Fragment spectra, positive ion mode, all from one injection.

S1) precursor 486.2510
m/z 101.070 22.1 <C4H9N2O+> | 102.053 15.0 | 115.085 29.8 <C5H11N2O+> | 129.102 18.6 <C6H13N2O+> | 136.075 10.7 <C8H10NO+> | 148.058 12.6 <C5H10NO4+> | 183.149 31.1 <C10H19N2O+> | 198.125 26.2 | 211.144 34.5 <C11H19N2O2+> | 217.135 12.2 <C13H17N2O+> | 225.123 16.6 <C11H17N2O3+> | 226.118 69.8 <C10H16N3O3+> | 229.156 16.1 | 241.082 17.6 | 244.130 15.1 | 244.166 19.0 | 245.129 11.9 | 258.109 38.1 | 259.094 28.7 | 261.123 49.4 | 276.120 32.9 | 318.129 9.7 <C12H20N3O7+ (loss of C9H16N2O)> | 339.203 12.5 | 341.181 10.9 | 356.146 15.8 | 373.172 100.0 | 374.178 14.8 | 486.256 73.2 <C21H36N5O8+ precursor>
Assignment: Likely formula C21H35N5O8 ([M+H]+, ion C21H36N5O8+). Likely class: Polypeptides. Observed at 1.8 min.
Candidates for C21H35N5O8 [M+H]+, with the chance of each: CCC(C)C(N)C(=O)N1CCCC1C(=O)NC(CCC(N)=O)C(=O)NC(CCC(=O)O)C(=O)O (in silico) 5%; CC(C)CC(N)C(=O)N1CCCC1C(=O)NC(CCC(N)=O)C(=O)NC(CCC(=O)O)C(=O)O (in silico) 5%; other 90%

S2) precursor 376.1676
m/z 102.054 100.0 <C4H8NO2+> | 104.051 5.8 | 110.070 8.6 <C5H8N3+> | 116.070 20.1 <C5H10NO2+> | 120.080 7.8 | 122.071 10.3 <C6H8N3+> | 129.102 19.6 <C6H13N2O+> | 130.049 16.2 <C5H8NO3+> | 132.101 30.0 <C6H14NO2+> | 133.059 7.9 <C4H9N2O3+> | 136.076 17.4 <C8H10NO+> | 154.050 6.5 <C7H8NO3+> | 156.078 6.5 <C11H10N+> | 172.061 11.9 <C7H10NO4+> | 181.062 6.3 | 182.044 13.2 <C8H8NO4+ (loss of C7H18N2O4)> | 197.128 14.3 <C10H17N2O2+ (loss of C5H9NO6)> | 199.070 9.1 <C8H11N2O4+ (loss of C7H15NO4)> | 201.124 8.1 | 215.136 5.8 <C10H19N2O3+ (loss of C5H7NO5)> | 217.082 50.0 <C8H13N2O5+ (loss of C7H13NO3)> | 217.106 7.8 <C10H17O5+ (loss of C5H9N3O3)> | 218.084 5.8 | 233.128 23.0 <C13H17N2O2+ (loss of C2H9NO6)> | 243.133 9.1 <C11H19N2O4+ (loss of C4H7NO4)> | 245.077 11.9 | 298.116 6.2 | 359.171 6.8
Assignment: Likely formula C15H25N3O8 ([M+H]+, ion C15H26N3O8+). Likely class: Polypeptides. Observed at 1.8 min.
Candidates for C15H25N3O8 [M+H]+, with the chance of each: Asp-Glu-Ile, CCC(C)C(NC(=O)C(CCC(=O)O)NC(=O)C(N)CC(=O)O)C(=O)O 7%; Asp-Glu-Leu, CC(C)CC(NC(=O)C(CCC(=O)O)NC(=O)C(N)CC(=O)O)C(=O)O 6%; other 87%

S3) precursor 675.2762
m/z 116.070 3.4 | 148.060 2.1 | 157.097 8.1 <C7H13N2O2+> | 185.092 17.7 <C8H13N2O3+> | 199.070 3.2 | 217.081 5.6 | 227.067 3.0 | 235.093 15.5 | 245.077 15.4 | 314.136 4.3 | 332.146 100.0 | 333.149 16.1 | 344.146 4.1 | 431.215 2.8 | 675.282 6.6 <C27H43N6O14+ precursor>
Assignment: Ion formula C27H43N6O14+; adduct and structure open. Likely class: Polypeptides. Observed at 1.9 min.

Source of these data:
Sample origin: Photorhabdus or Xenorhabdus
Acquired on: impact
Preparation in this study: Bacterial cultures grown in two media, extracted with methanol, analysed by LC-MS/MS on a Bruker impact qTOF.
Method: Bruker impact qTOF LC-MS/MS
Extract: methanol
Material: bacterial culture extract
Project: PhotoXeno Thai screen
Keywords: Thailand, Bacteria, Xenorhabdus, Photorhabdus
